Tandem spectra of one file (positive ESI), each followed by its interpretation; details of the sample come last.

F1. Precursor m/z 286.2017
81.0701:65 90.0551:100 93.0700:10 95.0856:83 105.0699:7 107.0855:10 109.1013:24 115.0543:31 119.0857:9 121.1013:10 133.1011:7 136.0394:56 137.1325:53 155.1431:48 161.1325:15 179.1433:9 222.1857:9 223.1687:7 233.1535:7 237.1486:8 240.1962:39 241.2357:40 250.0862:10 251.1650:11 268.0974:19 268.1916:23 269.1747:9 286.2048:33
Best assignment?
The ion is C15H28NO4+. Confidence 1.00. It comes off at 8.8 min.
Peak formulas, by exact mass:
269.1747: C15H25O4+
268.1916: C15H26NO3+
251.1650: C15H23O3+
240.1962: C14H26NO2+
237.1486: C14H21O3+
233.1535: C15H21O2+
223.1687: C14H23O2+
222.1857: C14H24NO+
179.1433: C12H19O+
161.1325: C12H17+
155.1431: C10H19O+
137.1325: C10H17+
136.0394: C7H6NO2+
119.0857: C9H11+
115.0543: C9H7+
109.1013: C8H13+
107.0855: C8H11+
105.0699: C8H9+
95.0856: C7H11+
93.0700: C7H9+
90.0551: C3H8NO2+
81.0701: C6H9+

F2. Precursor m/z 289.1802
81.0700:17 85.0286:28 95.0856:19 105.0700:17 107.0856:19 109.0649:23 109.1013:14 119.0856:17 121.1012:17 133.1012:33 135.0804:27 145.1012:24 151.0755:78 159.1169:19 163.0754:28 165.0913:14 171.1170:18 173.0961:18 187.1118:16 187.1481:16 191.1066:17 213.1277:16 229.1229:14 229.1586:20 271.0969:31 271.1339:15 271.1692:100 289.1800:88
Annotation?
The ion is C18H25O3+. Confidence 0.99. It comes off at 8.8 min.
Peak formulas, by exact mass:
289.1800: C18H25O3+ (precursor)
271.1692: C18H23O2+
229.1586: C16H21O+
229.1229: C15H17O2+
213.1277: C15H17O+
191.1066: C12H15O2+
187.1481: C14H19+
187.1118: C13H15O+
173.0961: C12H13O+
171.1170: C13H15+
165.0913: C10H13O2+
163.0754: C10H11O2+
159.1169: C12H15+
151.0755: C9H11O2+
145.1012: C11H13+
135.0804: C9H11O+
119.0856: C9H11+
109.1013: C8H13+
109.0649: C7H9O+
107.0856: C8H11+
105.0700: C8H9+
95.0856: C7H11+
85.0286: C4H5O2+
81.0700: C6H9+

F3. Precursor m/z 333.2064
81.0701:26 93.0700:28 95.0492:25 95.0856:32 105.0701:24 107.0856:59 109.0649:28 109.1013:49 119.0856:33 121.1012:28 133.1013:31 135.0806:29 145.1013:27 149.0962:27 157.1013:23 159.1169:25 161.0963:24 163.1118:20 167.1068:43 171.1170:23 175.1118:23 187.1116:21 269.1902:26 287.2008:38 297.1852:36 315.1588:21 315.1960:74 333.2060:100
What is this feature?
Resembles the [M+H-H2O]+ spectrum of 12,15-dihydroxy-7-methyl-8-oxabicyclo[11.3.0]hexadeca-2,10-dien-9-one (CC1CCCC=CC2CC(O)CC2C(O)C=CC(=O)O1, m/z 263.1642); the precursor differs by +C4H6O. That gives C20H29O4+. The formula is firmer than the structure. It comes off at 8.8 min.
Peak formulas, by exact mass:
333.2060: C20H29O4+ (precursor)
315.1960: C20H27O3+
297.1852: C20H25O2+
287.2008: C19H27O2+
269.1902: C19H25O+
187.1116: C13H15O+
175.1118: C12H15O+
171.1170: C13H15+
163.1118: C11H15O+
161.0963: C11H13O+
159.1169: C12H15+
157.1013: C12H13+
149.0962: C10H13O+
145.1013: C11H13+
135.0806: C9H11O+
119.0856: C9H11+
109.1013: C8H13+
107.0856: C8H11+
105.0701: C8H9+
95.0856: C7H11+
95.0492: C6H7O+
93.0700: C7H9+
81.0701: C6H9+

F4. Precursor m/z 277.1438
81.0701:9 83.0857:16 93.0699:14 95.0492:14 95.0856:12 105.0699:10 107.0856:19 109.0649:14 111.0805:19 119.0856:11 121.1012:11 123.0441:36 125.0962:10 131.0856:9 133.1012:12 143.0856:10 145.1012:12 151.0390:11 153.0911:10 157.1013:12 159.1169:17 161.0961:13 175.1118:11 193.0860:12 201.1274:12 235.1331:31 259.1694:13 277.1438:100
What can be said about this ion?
The ion is C16H21O4+. Confidence 0.99. It comes off at 8.8 min.
Peak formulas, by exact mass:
277.1438: C16H21O4+ (precursor)
235.1331: C14H19O3+
201.1274: C14H17O+
193.0860: C11H13O3+
175.1118: C12H15O+
161.0961: C11H13O+
159.1169: C12H15+
157.1013: C12H13+
153.0911: C9H13O2+
151.0390: C8H7O3+
145.1012: C11H13+
143.0856: C11H11+
131.0856: C10H11+
125.0962: C8H13O+
123.0441: C7H7O2+
119.0856: C9H11+
111.0805: C7H11O+
109.0649: C7H9O+
107.0856: C8H11+
105.0699: C8H9+
95.0856: C7H11+
95.0492: C6H7O+
93.0699: C7H9+
83.0857: C6H11+
81.0701: C6H9+

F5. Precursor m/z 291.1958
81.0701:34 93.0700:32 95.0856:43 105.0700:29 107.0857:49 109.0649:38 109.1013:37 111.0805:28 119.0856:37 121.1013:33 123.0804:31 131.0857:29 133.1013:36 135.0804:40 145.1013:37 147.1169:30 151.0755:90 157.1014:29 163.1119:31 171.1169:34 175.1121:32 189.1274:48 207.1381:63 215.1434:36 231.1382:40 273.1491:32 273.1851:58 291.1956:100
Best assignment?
The ion is C18H27O3+. Confidence 0.99. It comes off at 8.8 min.
Peak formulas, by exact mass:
291.1956: C18H27O3+ (precursor)
273.1851: C18H25O2+
231.1382: C15H19O2+
215.1434: C15H19O+
207.1381: C13H19O2+
189.1274: C13H17O+
175.1121: C12H15O+
171.1169: C13H15+
163.1119: C11H15O+
157.1014: C12H13+
151.0755: C9H11O2+
147.1169: C11H15+
145.1013: C11H13+
135.0804: C9H11O+
131.0857: C10H11+
119.0856: C9H11+
111.0805: C7H11O+
109.1013: C8H13+
109.0649: C7H9O+
107.0857: C8H11+
105.0700: C8H9+
95.0856: C7H11+
93.0700: C7H9+
81.0701: C6H9+

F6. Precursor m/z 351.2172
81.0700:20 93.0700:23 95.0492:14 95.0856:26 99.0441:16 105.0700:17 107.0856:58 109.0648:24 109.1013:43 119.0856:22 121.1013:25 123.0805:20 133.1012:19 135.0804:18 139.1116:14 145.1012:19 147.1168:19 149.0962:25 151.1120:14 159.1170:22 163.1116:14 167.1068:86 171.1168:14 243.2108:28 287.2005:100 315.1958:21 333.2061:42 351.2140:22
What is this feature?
The ion is C20H31O5+. Confidence 1.00. It comes off at 8.8 min.
Peak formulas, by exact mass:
351.2140: C20H31O5+ (precursor)
333.2061: C20H29O4+
315.1958: C20H27O3+
287.2005: C19H27O2+
243.2108: C18H27+
171.1168: C13H15+
167.1068: C10H15O2+
163.1116: C11H15O+
159.1170: C12H15+
151.1120: C10H15O+
149.0962: C10H13O+
147.1168: C11H15+
145.1012: C11H13+
139.1116: C9H15O+
135.0804: C9H11O+
119.0856: C9H11+
109.1013: C8H13+
109.0648: C7H9O+
107.0856: C8H11+
105.0700: C8H9+
99.0441: C5H7O2+
95.0856: C7H11+
95.0492: C6H7O+
93.0700: C7H9+
81.0700: C6H9+

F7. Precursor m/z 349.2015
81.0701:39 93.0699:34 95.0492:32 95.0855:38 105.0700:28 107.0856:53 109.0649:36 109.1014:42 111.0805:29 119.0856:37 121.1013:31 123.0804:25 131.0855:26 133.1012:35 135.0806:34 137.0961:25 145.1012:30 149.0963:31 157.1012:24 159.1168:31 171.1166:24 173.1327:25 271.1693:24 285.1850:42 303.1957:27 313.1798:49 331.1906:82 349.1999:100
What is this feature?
Likely formula C20H28O5 ([M+H]+, ion C20H29O5+). Confidence 0.89. It comes off at 8.8 min.
Peak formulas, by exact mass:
349.1999: C20H29O5+ (precursor)
331.1906: C20H27O4+
313.1798: C20H25O3+
303.1957: C19H27O3+
285.1850: C19H25O2+
271.1693: C18H23O2+
173.1327: C13H17+
171.1166: C13H15+
159.1168: C12H15+
157.1012: C12H13+
149.0963: C10H13O+
145.1012: C11H13+
137.0961: C9H13O+
135.0806: C9H11O+
131.0855: C10H11+
119.0856: C9H11+
111.0805: C7H11O+
109.1014: C8H13+
109.0649: C7H9O+
107.0856: C8H11+
105.0700: C8H9+
95.0855: C7H11+
95.0492: C6H7O+
93.0699: C7H9+
81.0701: C6H9+

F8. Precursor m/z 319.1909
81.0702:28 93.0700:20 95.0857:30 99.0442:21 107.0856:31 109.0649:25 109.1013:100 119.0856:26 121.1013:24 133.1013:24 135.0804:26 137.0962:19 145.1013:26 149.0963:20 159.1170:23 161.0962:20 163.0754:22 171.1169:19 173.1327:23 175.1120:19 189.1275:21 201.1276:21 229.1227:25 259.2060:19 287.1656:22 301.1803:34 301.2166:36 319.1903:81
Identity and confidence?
The ion is C19H27O4+. Confidence 0.99. It comes off at 8.8 min.
Peak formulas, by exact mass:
319.1903: C19H27O4+ (precursor)
301.1803: C19H25O3+
229.1227: C15H17O2+
201.1276: C14H17O+
189.1275: C13H17O+
175.1120: C12H15O+
173.1327: C13H17+
171.1169: C13H15+
163.0754: C10H11O2+
161.0962: C11H13O+
159.1170: C12H15+
149.0963: C10H13O+
145.1013: C11H13+
137.0962: C9H13O+
135.0804: C9H11O+
119.0856: C9H11+
109.1013: C8H13+
109.0649: C7H9O+
107.0856: C8H11+
99.0442: C5H7O2+
95.0857: C7H11+
93.0700: C7H9+
81.0702: C6H9+

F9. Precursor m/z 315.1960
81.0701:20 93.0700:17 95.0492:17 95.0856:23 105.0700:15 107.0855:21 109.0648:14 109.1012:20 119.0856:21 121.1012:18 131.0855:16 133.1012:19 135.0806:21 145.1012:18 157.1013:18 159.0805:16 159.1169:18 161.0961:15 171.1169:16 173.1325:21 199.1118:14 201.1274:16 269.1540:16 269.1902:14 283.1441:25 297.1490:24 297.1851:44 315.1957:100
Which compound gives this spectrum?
The ion is C20H27O3+. Confidence 1.00. It comes off at 8.8 min.
Peak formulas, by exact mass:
315.1957: C20H27O3+ (precursor)
297.1851: C20H25O2+
269.1902: C19H25O+
269.1540: C18H21O2+
201.1274: C14H17O+
199.1118: C14H15O+
173.1325: C13H17+
171.1169: C13H15+
161.0961: C11H13O+
159.1169: C12H15+
159.0805: C11H11O+
157.1013: C12H13+
145.1012: C11H13+
135.0806: C9H11O+
131.0855: C10H11+
119.0856: C9H11+
109.1012: C8H13+
109.0648: C7H9O+
107.0855: C8H11+
105.0700: C8H9+
95.0856: C7H11+
95.0492: C6H7O+
93.0700: C7H9+
81.0701: C6H9+

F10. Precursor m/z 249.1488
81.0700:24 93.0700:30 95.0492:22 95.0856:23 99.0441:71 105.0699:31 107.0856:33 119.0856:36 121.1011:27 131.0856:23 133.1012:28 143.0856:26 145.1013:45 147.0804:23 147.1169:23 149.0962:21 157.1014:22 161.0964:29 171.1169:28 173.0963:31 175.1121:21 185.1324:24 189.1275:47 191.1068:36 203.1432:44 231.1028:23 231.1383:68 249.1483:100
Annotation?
The ion is C15H21O3+. Confidence 1.00. It comes off at 8.8 min.
Peak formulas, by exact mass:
249.1483: C15H21O3+ (precursor)
231.1383: C15H19O2+
203.1432: C14H19O+
191.1068: C12H15O2+
189.1275: C13H17O+
185.1324: C14H17+
175.1121: C12H15O+
173.0963: C12H13O+
171.1169: C13H15+
161.0964: C11H13O+
157.1014: C12H13+
149.0962: C10H13O+
147.1169: C11H15+
147.0804: C10H11O+
145.1013: C11H13+
143.0856: C11H11+
131.0856: C10H11+
119.0856: C9H11+
107.0856: C8H11+
105.0699: C8H9+
99.0441: C5H7O2+
95.0856: C7H11+
95.0492: C6H7O+
93.0700: C7H9+
81.0700: C6H9+

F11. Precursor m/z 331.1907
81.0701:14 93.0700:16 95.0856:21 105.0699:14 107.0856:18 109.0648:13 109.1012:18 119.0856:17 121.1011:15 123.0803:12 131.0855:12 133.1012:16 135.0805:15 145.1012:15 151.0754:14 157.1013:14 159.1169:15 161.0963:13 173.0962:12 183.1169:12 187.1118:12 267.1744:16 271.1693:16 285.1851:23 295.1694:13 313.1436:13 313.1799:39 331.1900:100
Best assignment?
The ion is C20H27O4+. Confidence 1.00. It comes off at 8.8 min.
Peak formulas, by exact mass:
331.1900: C20H27O4+ (precursor)
313.1799: C20H25O3+
295.1694: C20H23O2+
285.1851: C19H25O2+
271.1693: C18H23O2+
267.1744: C19H23O+
187.1118: C13H15O+
183.1169: C14H15+
173.0962: C12H13O+
161.0963: C11H13O+
159.1169: C12H15+
157.1013: C12H13+
151.0754: C9H11O2+
145.1012: C11H13+
135.0805: C9H11O+
131.0855: C10H11+
119.0856: C9H11+
109.1012: C8H13+
109.0648: C7H9O+
107.0856: C8H11+
105.0699: C8H9+
95.0856: C7H11+
93.0700: C7H9+
81.0701: C6H9+

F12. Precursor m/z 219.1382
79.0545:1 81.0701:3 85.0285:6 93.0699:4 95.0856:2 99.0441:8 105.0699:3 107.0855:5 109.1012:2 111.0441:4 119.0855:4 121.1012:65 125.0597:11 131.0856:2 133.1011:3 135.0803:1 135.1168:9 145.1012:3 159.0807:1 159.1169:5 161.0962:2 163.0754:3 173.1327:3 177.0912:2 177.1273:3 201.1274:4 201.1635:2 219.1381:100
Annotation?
The ion is C14H19O2+. Confidence 1.00. It comes off at 8.9 min.
Peak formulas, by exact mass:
219.1381: C14H19O2+ (precursor)
201.1274: C14H17O+
177.1273: C12H17O+
163.0754: C10H11O2+
159.1169: C12H15+
145.1012: C11H13+
135.1168: C10H15+
125.0597: C7H9O2+
119.0855: C9H11+
111.0441: C6H7O2+
107.0855: C8H11+
105.0699: C8H9+
99.0441: C5H7O2+
93.0699: C7H9+
85.0285: C4H5O2+
81.0701: C6H9+

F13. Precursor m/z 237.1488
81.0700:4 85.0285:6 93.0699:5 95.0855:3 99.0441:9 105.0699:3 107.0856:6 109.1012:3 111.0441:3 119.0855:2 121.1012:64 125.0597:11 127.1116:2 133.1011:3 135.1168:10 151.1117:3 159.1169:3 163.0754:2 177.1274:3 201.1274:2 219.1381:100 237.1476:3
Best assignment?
Likely formula C14H20O3 ([M+H]+, ion C14H21O3+). Confidence 0.85. It comes off at 8.9 min.
Peak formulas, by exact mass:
237.1476: C14H21O3+ (precursor)
219.1381: C14H19O2+
135.1168: C10H15+
125.0597: C7H9O2+
107.0856: C8H11+
99.0441: C5H7O2+
93.0699: C7H9+
85.0285: C4H5O2+

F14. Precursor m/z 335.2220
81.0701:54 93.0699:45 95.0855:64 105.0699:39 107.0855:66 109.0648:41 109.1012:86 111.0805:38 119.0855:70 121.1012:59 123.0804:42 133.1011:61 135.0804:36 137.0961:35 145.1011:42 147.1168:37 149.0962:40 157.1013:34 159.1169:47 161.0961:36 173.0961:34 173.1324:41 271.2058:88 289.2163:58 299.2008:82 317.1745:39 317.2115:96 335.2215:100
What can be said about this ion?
Likely formula C20H30O4 ([M+H]+, ion C20H31O4+). Confidence 0.75. It comes off at 8.9 min.
Peak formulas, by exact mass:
335.2215: C20H31O4+ (precursor)
317.2115: C20H29O3+
299.2008: C20H27O2+
289.2163: C19H29O2+
271.2058: C19H27O+
173.1324: C13H17+
173.0961: C12H13O+
161.0961: C11H13O+
159.1169: C12H15+
157.1013: C12H13+
149.0962: C10H13O+
147.1168: C11H15+
145.1011: C11H13+
137.0961: C9H13O+
135.0804: C9H11O+
119.0855: C9H11+
111.0805: C7H11O+
109.1012: C8H13+
109.0648: C7H9O+
107.0855: C8H11+
105.0699: C8H9+
95.0855: C7H11+
93.0699: C7H9+
81.0701: C6H9+

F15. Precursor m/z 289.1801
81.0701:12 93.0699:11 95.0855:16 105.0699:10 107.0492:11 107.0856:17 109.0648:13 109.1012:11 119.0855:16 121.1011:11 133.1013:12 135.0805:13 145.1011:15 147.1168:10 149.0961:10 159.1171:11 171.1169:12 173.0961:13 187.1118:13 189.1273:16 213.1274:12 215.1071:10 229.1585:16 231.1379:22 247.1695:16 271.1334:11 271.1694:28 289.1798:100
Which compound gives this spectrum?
The ion is C18H25O3+. Confidence 1.00. It comes off at 8.9 min.
Peak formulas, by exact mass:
289.1798: C18H25O3+ (precursor)
271.1694: C18H23O2+
247.1695: C16H23O2+
231.1379: C15H19O2+
229.1585: C16H21O+
215.1071: C14H15O2+
213.1274: C15H17O+
189.1273: C13H17O+
187.1118: C13H15O+
173.0961: C12H13O+
171.1169: C13H15+
159.1171: C12H15+
149.0961: C10H13O+
147.1168: C11H15+
145.1011: C11H13+
135.0805: C9H11O+
119.0855: C9H11+
109.1012: C8H13+
109.0648: C7H9O+
107.0856: C8H11+
107.0492: C7H7O+
105.0699: C8H9+
95.0855: C7H11+
93.0699: C7H9+
81.0701: C6H9+

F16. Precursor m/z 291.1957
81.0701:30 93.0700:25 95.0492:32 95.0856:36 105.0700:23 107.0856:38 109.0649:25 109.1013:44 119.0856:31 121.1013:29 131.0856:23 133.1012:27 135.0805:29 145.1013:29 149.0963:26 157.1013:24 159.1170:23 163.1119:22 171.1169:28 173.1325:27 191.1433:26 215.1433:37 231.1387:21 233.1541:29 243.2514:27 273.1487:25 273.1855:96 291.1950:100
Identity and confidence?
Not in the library, but it fragments like androstanedione (CC12CCC3C(CCC4CC(=O)CCC43C)C1CCC2=O) offset by +1.9793 = +O -CH2. That gives C18H26O3 ([M+H]+). Treat the relationship as a lead only. It comes off at 8.9 min.
Peak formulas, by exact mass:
291.1950: C18H27O3+ (precursor)
273.1855: C18H25O2+
233.1541: C15H21O2+
215.1433: C15H19O+
173.1325: C13H17+
171.1169: C13H15+
163.1119: C11H15O+
159.1170: C12H15+
157.1013: C12H13+
149.0963: C10H13O+
145.1013: C11H13+
135.0805: C9H11O+
131.0856: C10H11+
119.0856: C9H11+
109.1013: C8H13+
109.0649: C7H9O+
107.0856: C8H11+
105.0700: C8H9+
95.0856: C7H11+
95.0492: C6H7O+
93.0700: C7H9+
81.0701: C6H9+

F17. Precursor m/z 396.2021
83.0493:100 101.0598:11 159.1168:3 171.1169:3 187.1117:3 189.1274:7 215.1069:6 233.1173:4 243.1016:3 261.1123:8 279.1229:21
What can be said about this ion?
The ion is C20H30NO7+. Confidence 1.00. It comes off at 8.9 min.
Peak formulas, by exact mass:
279.1229: C15H19O5+
261.1123: C15H17O4+
215.1069: C14H15O2+
189.1274: C13H17O+
101.0598: C5H9O2+
83.0493: C5H7O+

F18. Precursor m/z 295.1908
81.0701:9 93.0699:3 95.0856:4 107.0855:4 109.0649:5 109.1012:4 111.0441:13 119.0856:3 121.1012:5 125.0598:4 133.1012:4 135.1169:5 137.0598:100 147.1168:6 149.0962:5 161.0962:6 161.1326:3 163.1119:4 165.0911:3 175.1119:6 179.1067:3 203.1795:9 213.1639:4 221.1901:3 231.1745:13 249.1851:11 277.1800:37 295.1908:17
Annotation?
The ion is C17H27O4+. Confidence 0.99. It comes off at 8.9 min.
Peak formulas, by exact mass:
295.1908: C17H27O4+ (precursor)
277.1800: C17H25O3+
249.1851: C16H25O2+
231.1745: C16H23O+
213.1639: C16H21+
203.1795: C15H23+
175.1119: C12H15O+
161.0962: C11H13O+
149.0962: C10H13O+
147.1168: C11H15+
137.0598: C8H9O2+
135.1169: C10H15+
111.0441: C6H7O2+
109.0649: C7H9O+
107.0855: C8H11+
95.0856: C7H11+
81.0701: C6H9+

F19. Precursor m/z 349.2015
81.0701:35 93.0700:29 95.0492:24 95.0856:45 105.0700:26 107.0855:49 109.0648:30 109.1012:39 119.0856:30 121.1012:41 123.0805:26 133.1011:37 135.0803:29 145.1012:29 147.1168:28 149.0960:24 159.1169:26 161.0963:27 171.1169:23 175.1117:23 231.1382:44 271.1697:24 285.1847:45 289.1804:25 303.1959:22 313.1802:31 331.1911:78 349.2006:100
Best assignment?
Likely formula C20H28O5 ([M+H]+, ion C20H29O5+). Confidence 0.86. It comes off at 8.9 min.
Peak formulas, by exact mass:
349.2006: C20H29O5+ (precursor)
331.1911: C20H27O4+
313.1802: C20H25O3+
303.1959: C19H27O3+
289.1804: C18H25O3+
285.1847: C19H25O2+
271.1697: C18H23O2+
231.1382: C15H19O2+
175.1117: C12H15O+
171.1169: C13H15+
161.0963: C11H13O+
159.1169: C12H15+
149.0960: C10H13O+
147.1168: C11H15+
145.1012: C11H13+
135.0803: C9H11O+
119.0856: C9H11+
109.1012: C8H13+
109.0648: C7H9O+
107.0855: C8H11+
105.0700: C8H9+
95.0856: C7H11+
95.0492: C6H7O+
93.0700: C7H9+
81.0701: C6H9+

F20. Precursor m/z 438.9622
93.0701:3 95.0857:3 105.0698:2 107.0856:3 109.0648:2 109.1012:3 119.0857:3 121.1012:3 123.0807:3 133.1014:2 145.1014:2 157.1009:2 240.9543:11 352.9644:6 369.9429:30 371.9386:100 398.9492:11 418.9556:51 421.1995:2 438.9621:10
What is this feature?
Unassigned. It comes off at 8.9 min.

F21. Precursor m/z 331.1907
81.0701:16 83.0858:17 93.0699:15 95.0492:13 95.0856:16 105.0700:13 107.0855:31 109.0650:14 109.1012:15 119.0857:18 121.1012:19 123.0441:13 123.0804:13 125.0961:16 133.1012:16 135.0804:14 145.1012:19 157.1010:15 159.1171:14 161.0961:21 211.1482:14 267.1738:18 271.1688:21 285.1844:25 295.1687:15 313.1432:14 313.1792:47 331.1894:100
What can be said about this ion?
The ion is C20H27O4+. Confidence 0.99. It comes off at 8.9 min.
Peak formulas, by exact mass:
331.1894: C20H27O4+ (precursor)
313.1792: C20H25O3+
295.1687: C20H23O2+
285.1844: C19H25O2+
271.1688: C18H23O2+
267.1738: C19H23O+
211.1482: C16H19+
161.0961: C11H13O+
159.1171: C12H15+
157.1010: C12H13+
145.1012: C11H13+
135.0804: C9H11O+
125.0961: C8H13O+
123.0441: C7H7O2+
119.0857: C9H11+
109.1012: C8H13+
109.0650: C7H9O+
107.0855: C8H11+
105.0700: C8H9+
95.0856: C7H11+
95.0492: C6H7O+
93.0699: C7H9+
83.0858: C6H11+
81.0701: C6H9+

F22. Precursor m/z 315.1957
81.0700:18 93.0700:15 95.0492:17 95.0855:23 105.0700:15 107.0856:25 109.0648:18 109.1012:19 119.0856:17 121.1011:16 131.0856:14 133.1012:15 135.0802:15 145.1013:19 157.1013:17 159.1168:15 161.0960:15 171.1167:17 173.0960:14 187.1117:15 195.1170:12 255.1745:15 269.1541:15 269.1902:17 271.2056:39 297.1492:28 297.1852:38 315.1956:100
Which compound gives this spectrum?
The ion is C20H27O3+. Confidence 1.00. It comes off at 9.0 min.
Peak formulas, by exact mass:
315.1956: C20H27O3+ (precursor)
297.1852: C20H25O2+
271.2056: C19H27O+
269.1902: C19H25O+
269.1541: C18H21O2+
255.1745: C18H23O+
195.1170: C15H15+
187.1117: C13H15O+
173.0960: C12H13O+
171.1167: C13H15+
161.0960: C11H13O+
159.1168: C12H15+
157.1013: C12H13+
145.1013: C11H13+
135.0802: C9H11O+
131.0856: C10H11+
119.0856: C9H11+
109.1012: C8H13+
109.0648: C7H9O+
107.0856: C8H11+
105.0700: C8H9+
95.0855: C7H11+
95.0492: C6H7O+
93.0700: C7H9+
81.0700: C6H9+
Structure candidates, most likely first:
0.13 4-Oxoretinoic acid, CC(C=CC1=C(C)C(=O)CCC1(C)C)=CC=CC(C)=CC(=O)O as [M+H]+
0.05 CC1=CCCC2(C)OC2CC(O)C(C)=CC2OC(=O)C(C)=C2CC1 as [M+H-H2O]+
0.82 something else

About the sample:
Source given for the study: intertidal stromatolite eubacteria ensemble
MS platform: Q Exactive
This injection: site: S3; setting: stromatolite barrage pool; method: C18 reverse phase, positive ESI, Q Exactive; material: pool water (dissolved organic matter)
Dataset: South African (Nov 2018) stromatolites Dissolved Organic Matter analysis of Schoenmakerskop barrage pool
